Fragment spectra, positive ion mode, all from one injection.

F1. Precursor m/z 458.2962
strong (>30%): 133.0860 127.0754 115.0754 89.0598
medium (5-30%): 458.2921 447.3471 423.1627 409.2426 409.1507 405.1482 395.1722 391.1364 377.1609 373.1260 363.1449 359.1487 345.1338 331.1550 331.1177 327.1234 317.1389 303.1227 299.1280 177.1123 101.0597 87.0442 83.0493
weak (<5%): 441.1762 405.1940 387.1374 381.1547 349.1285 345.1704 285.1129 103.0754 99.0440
C20H44NO10+; most likely C20H40O10 as [M+NH4]+. No structure assigned. Retention time: 5.9 min.
Fragment ions: 83.0493 C5H7O+; 87.0442 C4H7O2+; 89.0598 C4H9O2+; 99.0440 C5H7O2+; 101.0597 C5H9O2+; 103.0754 C5H11O2+; 115.0754 C6H11O2+; 127.0754 C7H11O2+; 133.0860 C6H13O3+; 177.1123 C8H17O4+; 409.2426 C19H37O9+ loss of CH7NO; 458.2921 precursor

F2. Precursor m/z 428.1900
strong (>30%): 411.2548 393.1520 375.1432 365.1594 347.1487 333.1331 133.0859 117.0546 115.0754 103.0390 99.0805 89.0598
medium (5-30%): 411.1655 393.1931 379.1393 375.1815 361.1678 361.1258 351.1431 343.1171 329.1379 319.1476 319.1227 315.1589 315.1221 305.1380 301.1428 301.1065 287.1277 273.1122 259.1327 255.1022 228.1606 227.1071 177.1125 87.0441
C20H30NO9+; most likely C20H26O9 as [M+NH4]+. No structure assigned. Retention time: 5.8 min.
Fragment ions: 87.0441 C4H7O2+; 89.0598 C4H9O2+; 99.0805 C6H11O+; 103.0390 C4H7O3+; 115.0754 C6H11O2+; 117.0546 C5H9O3+; 133.0859 C6H13O3+; 177.1125 C8H17O4+; 227.1071 C15H15O2+; 259.1327 C16H19O3+; 287.1277 C17H19O4+; 301.1065 C17H17O5+; 301.1428 C18H21O4+; 305.1380 C17H21O5+; 315.1221 C18H19O5+; 315.1589 C19H23O4+; 329.1379 C19H21O5+ loss of CH9NO4; 333.1331 C18H21O6+ loss of C2H9NO3; 343.1171 C19H19O6+ loss of CH11NO3; 347.1487 C19H23O6+ loss of CH7NO3; 351.1431 C18H23O7+ loss of C2H7NO2; 365.1594 C19H25O7+ loss of CH5NO2; 375.1432 C20H23O7+ loss of 2 H2O + NH3; 379.1393 C19H23O8+ loss of CH7NO; 411.1655 C20H27O9+ loss of NH3

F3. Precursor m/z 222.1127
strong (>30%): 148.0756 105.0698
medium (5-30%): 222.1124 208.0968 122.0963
C12H16NO3+; most likely C12H15NO3 as [M+H]+. No structure assigned. Retention time: 5.9 min.
Fragment ions: 105.0698 C8H9+; 122.0963 C8H12N+; 148.0756 C9H10NO+ loss of C3H6O2; 208.0968 C11H14NO3+ loss of CH2; 222.1124 precursor
Chance of each structure for C12H15NO3 [M+H]+: methyl 3-oxo-3-(2-phenylethylamino)propanoate, COC(=O)CC(=O)NCCc1ccccc1: 18%; O=C(O)CCC(=O)NCCc1ccccc1: 4%; none of these: 78%

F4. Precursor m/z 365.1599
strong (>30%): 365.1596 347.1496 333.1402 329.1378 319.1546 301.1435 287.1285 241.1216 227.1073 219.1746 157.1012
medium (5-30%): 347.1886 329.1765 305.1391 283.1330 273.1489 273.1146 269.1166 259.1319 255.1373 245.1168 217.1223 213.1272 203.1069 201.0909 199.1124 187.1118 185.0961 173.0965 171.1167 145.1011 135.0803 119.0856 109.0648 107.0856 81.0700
Ion formula C19H25O7+; adduct and structure open. Retention time: 5.9 min.
Fragment ions: 81.0700 C6H9+; 107.0856 C8H11+; 109.0648 C7H9O+; 119.0856 C9H11+; 135.0803 C9H11O+; 145.1011 C11H13+; 157.1012 C12H13+; 171.1167 C13H15+; 173.0965 C12H13O+; 185.0961 C13H13O+; 187.1118 C13H15O+; 199.1124 C14H15O+; 201.0909 C13H13O2+; 203.1069 C13H15O2+; 213.1272 C15H17O+; 217.1223 C14H17O2+; 219.1746 C15H23O+; 227.1073 C15H15O2+; 241.1216 C16H17O2+; 245.1168 C15H17O3+; 255.1373 C17H19O2+; 269.1166 C17H17O3+ loss of C2H8O4; 273.1489 C17H21O3+ loss of C2H4O4; 283.1330 C18H19O3+ loss of CH6O4; 287.1285 C17H19O4+ loss of C2H6O3; 301.1435 C18H21O4+ loss of CH2O2 + H2O; 305.1391 C17H21O5+ loss of C2H4O2; 319.1546 C18H23O5+ loss of CH2O2; 329.1378 C19H21O5+ loss of 2 H2O; 347.1496 C19H23O6+ loss of H2O; 365.1596 precursor

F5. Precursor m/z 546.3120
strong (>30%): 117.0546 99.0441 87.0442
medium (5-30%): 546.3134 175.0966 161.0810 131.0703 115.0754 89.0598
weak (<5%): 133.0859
C23H48NO13+; most likely C23H44O13 as [M+NH4]+. No structure assigned. Retention time: 5.9 min.
Fragment ions: 87.0442 C4H7O2+; 89.0598 C4H9O2+; 99.0441 C5H7O2+; 115.0754 C6H11O2+; 117.0546 C5H9O3+; 131.0703 C6H11O3+; 133.0859 C6H13O3+; 161.0810 C7H13O4+; 175.0966 C8H15O4+; 546.3134 precursor
Chance of each structure for C23H44O13 [M+NH4]+: COC(=O)CCOCCOCCOCCOCCOCCOCCOCCOCCOCCC(=O)O: 18%; COC(=O)CCOCCOCCOCCOCCOCCOCCOCCOCCOCC(=O)OC: 6%; none of these: 76%

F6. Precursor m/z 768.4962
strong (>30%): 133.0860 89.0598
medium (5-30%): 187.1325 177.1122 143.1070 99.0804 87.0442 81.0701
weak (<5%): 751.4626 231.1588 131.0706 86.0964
C34H74NO17+; most likely C34H70O17 as [M+NH4]+. No structure assigned. Retention time: 5.8 min.
Fragment ions: 81.0701 C6H9+; 87.0442 C4H7O2+; 89.0598 C4H9O2+; 99.0804 C6H11O+; 131.0706 C6H11O3+; 133.0860 C6H13O3+; 143.1070 C8H15O2+; 177.1122 C8H17O4+; 187.1325 C10H19O3+; 231.1588 C12H23O4+
Chance of each structure for C34H70O17 [M+NH4]+: CCC(CO)(COCCOCCOCCOCCOCCOCCOCCO)COCCOCCOCCOCCOCCOCCOCCO (in silico): 7%; CCC(COCCOCCOCCOCCO)(COCCOCCOCCOCCOCCO)COCCOCCOCCOCCOCCO (in silico): 4%; none of these: 89%

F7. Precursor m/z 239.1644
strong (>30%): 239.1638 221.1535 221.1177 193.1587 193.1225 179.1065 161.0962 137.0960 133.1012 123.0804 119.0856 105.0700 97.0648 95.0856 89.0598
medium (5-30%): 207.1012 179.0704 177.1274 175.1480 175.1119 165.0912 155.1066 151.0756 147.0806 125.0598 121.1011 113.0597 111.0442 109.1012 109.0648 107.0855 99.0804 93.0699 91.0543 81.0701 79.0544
Ion formula C14H23O3+; adduct and structure open. Retention time: 6.0 min.
Fragment ions: 79.0544 C6H7+; 81.0701 C6H9+; 91.0543 C7H7+; 93.0699 C7H9+; 95.0856 C7H11+; 97.0648 C6H9O+; 99.0804 C6H11O+; 105.0700 C8H9+; 107.0855 C8H11+; 109.0648 C7H9O+; 109.1012 C8H13+; 111.0442 C6H7O2+; 113.0597 C6H9O2+; 119.0856 C9H11+; 121.1011 C9H13+; 123.0804 C8H11O+; 125.0598 C7H9O2+; 133.1012 C10H13+; 137.0960 C9H13O+; 151.0756 C9H11O2+ loss of C5H12O; 155.1066 C9H15O2+ loss of C5H8O; 161.0962 C11H13O+ loss of C3H10O2; 165.0912 C10H13O2+ loss of C4H10O; 175.1119 C12H15O+ loss of C2H8O2; 175.1480 C13H19+ loss of CH2O2 + H2O; 177.1274 C12H17O+ loss of C2H6O2; 179.1065 C11H15O2+ loss of C3H8O; 193.1225 C12H17O2+ loss of C2H6O; 193.1587 C13H21O+ loss of CH2O2; 221.1535 C14H21O2+ loss of H2O; 239.1638 precursor

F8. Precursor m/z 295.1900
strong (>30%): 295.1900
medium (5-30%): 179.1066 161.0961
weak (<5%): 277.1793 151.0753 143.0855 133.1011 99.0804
C17H27O4+; most likely C17H26O4 as [M+H]+. No structure assigned. Retention time: 5.9 min.
Fragment ions: 99.0804 C6H11O+; 133.1011 C10H13+; 143.0855 C11H11+; 151.0753 C9H11O2+; 161.0961 C11H13O+; 179.1066 C11H15O2+; 277.1793 C17H25O3+ loss of H2O; 295.1900 precursor

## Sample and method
Source given for the study: environmental samples
Instrument: Q Exactive
Preparation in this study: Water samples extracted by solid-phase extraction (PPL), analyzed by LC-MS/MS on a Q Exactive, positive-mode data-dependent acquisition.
Extract: solid-phase extraction (PPL)
Material: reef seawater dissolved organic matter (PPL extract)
Setting: coral reef, Moorea
Project: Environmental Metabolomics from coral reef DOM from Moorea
Keywords: DOM, Coral Reef, Moorea, Diossolved Organic Matter, Environmental Metabolomics
